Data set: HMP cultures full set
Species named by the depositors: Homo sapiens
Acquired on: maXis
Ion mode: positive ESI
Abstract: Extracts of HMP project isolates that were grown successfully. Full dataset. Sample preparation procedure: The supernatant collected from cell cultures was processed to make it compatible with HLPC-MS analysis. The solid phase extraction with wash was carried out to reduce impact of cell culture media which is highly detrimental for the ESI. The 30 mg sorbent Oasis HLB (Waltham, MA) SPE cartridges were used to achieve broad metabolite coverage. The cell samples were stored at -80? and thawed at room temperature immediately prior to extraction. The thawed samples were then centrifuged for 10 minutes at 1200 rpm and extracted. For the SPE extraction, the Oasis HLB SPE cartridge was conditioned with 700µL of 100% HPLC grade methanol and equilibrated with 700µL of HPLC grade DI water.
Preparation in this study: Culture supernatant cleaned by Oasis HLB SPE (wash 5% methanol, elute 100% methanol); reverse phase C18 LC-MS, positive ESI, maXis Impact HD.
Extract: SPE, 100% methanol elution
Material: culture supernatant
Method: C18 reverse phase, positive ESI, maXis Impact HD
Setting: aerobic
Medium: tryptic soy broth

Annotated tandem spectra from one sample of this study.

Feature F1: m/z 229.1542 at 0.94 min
79.052  2
84.079  7
85.040  14 <C3H5N2O+>
86.096  75 <C5H12N+>
96.081  2
110.072  5
113.033  11 <C4H5N2O2+>
113.105  7
114.036  2
116.070  100 <C5H10NO2+>
117.062  4
118.085  7 <C5H12NO2+>
122.095  2
127.053  2
129.104  6
130.093  2
132.103  4 <C6H14NO2+ (C5H7NO lost)>
137.073  3
140.080  3
141.101  39 <C7H13N2O+ (C4H8O2 lost)>
142.116  4
153.105  3
166.142  3
169.096  27 <C8H13N2O2+ (C3H8O lost)>
170.028  3
179.106  3
181.100  9
186.953  3
193.086  2
196.044  3
200.148  3
210.131  4
211.107  73
212.111  11
226.155  3
229.153  53 <C11H21N2O3+ (precursor)>
Call: Ion C11H21N2O3+, likely [M+H]+ of C11H20N2O3; structure open. Confidence 0.92.

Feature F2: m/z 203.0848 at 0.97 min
99.055  4 <C4H7N2O+>
118.064  4 <C8H8N+ (H7NO2S lost)>
127.086  10 <C6H11N2O+ (C2H4OS lost)>
143.073  3
144.080  4
146.060  9
155.081  100 <C7H11N2O2+ (CH4S lost)>
156.084  7
159.090  3
188.070  35
203.085  4 <C8H15N2O2S+ (precursor)>
Call: Ion C8H15N2O2S+, likely [M+H]+ of C8H14N2O2S; structure open. Confidence 0.99.

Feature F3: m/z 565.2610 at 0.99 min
136.075  19 <C8H10NO+>
145.059  3
147.076  6 <C5H11N2O3+>
157.097  12 <C7H13N2O2+>
185.093  14 <C11H11N3+•>
207.111  8
217.083  3
234.110  5
235.110  5 <C17H15O+>
313.149  7
331.161  100 <C13H23N4O6+>
332.165  20
333.161  3
419.190  4
476.216  3
562.266  6
563.277  3
565.263  5 <C25H37N6O9+ (precursor)>
Call: Ion C25H37N6O9+, likely [M+H]+ of C25H36N6O9; structure open. Likely class: Polypeptides. Confidence 0.98.
Chance of each structure for C25H36N6O9 [M+H]+: CC(N)C(=O)NC(Cc1ccc(O)cc1)C(=O)N1CCCC1C(=O)NC(CO)C(=O)NCC(=O)NC(C)C(=O)O (in silico): 0.10; CC(NC(=O)CNC(=O)C(CO)NC(=O)C1CCCN1C(=O)C(C)NC(=O)C(N)Cc1ccc(O)cc1)C(=O)O (in silico): 0.03; not listed: 0.87

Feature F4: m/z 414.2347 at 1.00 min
86.096  3
130.050  4 <C5H8NO3+>
143.118  5 <C7H15N2O+>
147.076  10 <C5H11N2O3+>
227.102  3
244.129  100 <C10H18N3O4+>
245.132  10
Call: Ion C18H32N5O6+, likely [M+H]+ of C18H31N5O6; structure open. Likely class: Polypeptides. Confidence 0.99.
Chance of each structure for C18H31N5O6 [M+H]+: CCC(C)C(NC(=O)CN)C(=O)N1CCCC1C(=O)NC(CCC(N)=O)C(=O)O (in silico): 0.11; CC(C)CC(NC(=O)CN)C(=O)N1CCCC1C(=O)NC(CCC(N)=O)C(=O)O (in silico): 0.05; not listed: 0.84

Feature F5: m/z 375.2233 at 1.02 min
84.081  10 <C5H10N+>
86.096  100 <C5H12N+>
87.099  8
106.049  7 <C3H8NO3+>
110.070  5 <C5H8N3+>
116.068  8
120.082  6
129.102  56 <C6H13N2O+>
136.074  4
143.116  8
148.060  5 <C5H10NO4+>
157.096  39 <C7H13N2O2+>
171.113  65 <C8H15N2O2+>
172.116  4
187.113  5 <C13H15O+>
197.164  4 <C11H21N2O+>
199.142  6 <C10H19N2O2+>
199.181  15 <C11H23N2O+>
200.182  5
205.118  54 <C8H17N2O4+>
206.120  6
217.084  6 <C13H13O3+>
225.161  15 <C12H21N2O2+>
227.174  10 <C12H23N2O2+>
233.125  14 <C8H17N4O4+>
242.185  11 <C12H24N3O2+>
244.127  7 <C10H18N3O4+>
261.123  10 <C14H17N2O3+>
261.144  10 <C11H21N2O5+>
262.139  25 <C10H20N3O5+>
263.145  5
270.182  44
271.185  5
279.134  7 <C14H19N2O4+ (C2H12N2O2 lost)>
373.283  16
375.222  21 <C16H31N4O6+ (precursor)>
Call: Ion C16H31N4O6+, likely [M+H]+ of C16H30N4O6; structure open. Likely class: Polypeptides. Confidence 0.98.

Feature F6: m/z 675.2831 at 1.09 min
148.059  4
157.098  4 <C7H13N2O2+>
181.061  4
185.093  4
199.072  3
217.082  7
227.068  2
235.095  7
245.077  8
314.135  3
332.145  100
333.148  14
334.153  2
344.143  6
431.215  5
675.284  11 <C27H43N6O14+ (precursor)>
Call: Ion C27H43N6O14+, likely [M+H]+ of C27H42N6O14; structure open. Confidence 0.97.

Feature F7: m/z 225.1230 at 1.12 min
80.048  4
84.044  35 <C4H6NO+>
85.044  4
86.096  77 <C5H12N+>
87.098  8
94.081  4
110.072  5
113.069  4
117.059  3
118.062  3
120.079  5
121.083  8
129.068  6 <C10H9+ (CH8N2O3 lost)>
130.085  5 <C6H12NO2+ (C5H5NO lost)>
134.096  79 <C9H12N+ (C2H5NO3 lost)>
135.094  4
141.962  3
143.071  4 <C7H11O3+ (C4H6N2 lost)>
144.079  20 <C10H10N+ (CH7NO3 lost)>
152.099  3
156.073  4
161.107  43 <C10H13N2+ (CH2O2 + H2O lost)>
162.112  5
166.996  3
169.128  6
169.154  3
175.067  4
179.118  13 <C10H15N2O+ (CH2O2 lost)>
180.107  4
180.124  5
197.128  100 <C10H17N2O2+ (CO lost)>
198.113  5 <C10H16NO3+ (HCN lost)>
198.129  6
207.114  8
208.096  6 <C11H14NO3+ (NH3 lost)>
225.124  60 <C11H17N2O3+ (precursor)>
Call: The ion is C11H17N2O3+. Likely class: Carboxylic acids and derivatives. Confidence 1.00.

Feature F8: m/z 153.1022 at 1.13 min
81.061  1
82.063  1
84.077  1
95.060  1
97.991  1
106.066  1
107.059  4 <C6H7N2+ (C2H6O lost)>
108.062  2
108.080  1
109.065  1
110.084  1
119.056  1
120.068  2
121.080  2
122.085  3
123.091  31 <C7H11N2+ (CH2O lost)>
124.093  2
125.072  2
134.084  1
135.090  32 <C8H11N2+ (H2O lost)>
136.096  1
153.102  100 <C8H13N2O+ (precursor)>
Call: The ion is C8H13N2O+. Confidence 1.00.

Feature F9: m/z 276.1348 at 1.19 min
84.044  17 <C4H6NO+>
86.096  4 <C5H12N+>
103.054  2
110.070  5 <C5H8N3+>
116.070  6 <C5H10NO2+>
120.080  88
121.083  5
186.091  7 <C12H12NO+ (C2H6N2O2 lost)>
231.113  71 <C13H15N2O2+ (CH3NO lost)>
232.116  8
259.108  100 <C14H15N2O3+ (NH3 lost)>
260.110  12
276.134  3 <C14H18N3O3+ (precursor)>
Call: The ion is C14H18N3O3+. Likely class: Carboxylic acids and derivatives. Confidence 1.00.
Chance of each structure for C14H17N3O3 [M+H]+: Cyclo(S-Phe-S-Gln), NC(=O)CCC1NC(=O)C(Cc2ccccc2)NC1=O: 0.30; not listed: 0.70

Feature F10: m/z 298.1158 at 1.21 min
84.042  9 <C2H7NNaO+>
84.078  4
86.096  14 <C5H12N+>
95.060  3 <C5H7N2+>
110.071  47 <C5H8N3+>
112.086  5 <C5H10N3+>
116.070  19 <C5H10NO2+>
117.071  4
120.080  11
121.990  4
129.064  7 <C3H10N2NaO2+>
130.048  3
136.074  6 <C6H11NNaO+>
150.091  4 <C9H12NO+>
156.078  6
159.091  4 <C10H11N2+>
198.123  6
199.103  3
209.087  4
213.116  5 <C14H15NO+•>
223.154  5
226.119  14
233.131  4
234.121  10
235.120  7
244.180  4
251.149  3
253.125  5
254.134  4
267.118  3
269.158  4
271.188  3
278.113  4
279.152  3
296.159  3
298.117  100 <C14H17N3NaO3+ (precursor)>
Call: The ion is C14H17N3NaO3+. Likely class: Carboxylic acids and derivatives. Another ion of the same compound would help confirm this. Confidence 0.97.

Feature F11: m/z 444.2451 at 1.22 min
86.096  5 <C5H12N+>
147.077  11 <C5H11N2O3+>
173.128  8 <C8H17N2O2+>
201.123  3
227.104  3
244.129  100 <C10H18N3O4+>
245.131  12
263.107  4
442.262  2
Call: Ion C19H34N5O7+, likely [M+H]+ of C19H33N5O7; structure open. Confidence 0.97.
Chance of each structure for C19H33N5O7 [M+H]+: CCC(C)C(NC(=O)C(N)CO)C(=O)N1CCCC1C(=O)NC(CCC(N)=O)C(=O)O (in silico): 0.13; CC(C)CC(NC(=O)C(N)CO)C(=O)N1CCCC1C(=O)NC(CCC(N)=O)C(=O)O (in silico): 0.06; not listed: 0.81

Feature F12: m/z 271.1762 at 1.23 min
84.043  3
86.096  100 <C5H12N+>
87.101  3
110.071  3
112.088  4
116.070  4 <C5H10NO2+>
120.079  2
127.086  16 <C6H11N2O+>
143.117  12 <C7H15N2O+>
155.081  11 <C7H11N2O2+>
158.091  2
169.133  3
171.112  6 <C8H15N2O2+>
175.119  17 <C6H15N4O2+ (C6H8O lost)>
186.125  39
242.196  3
257.161  4
Call: Ion C12H23N4O3+; neutral C12H22N4O3, RDBE 4; structure open.
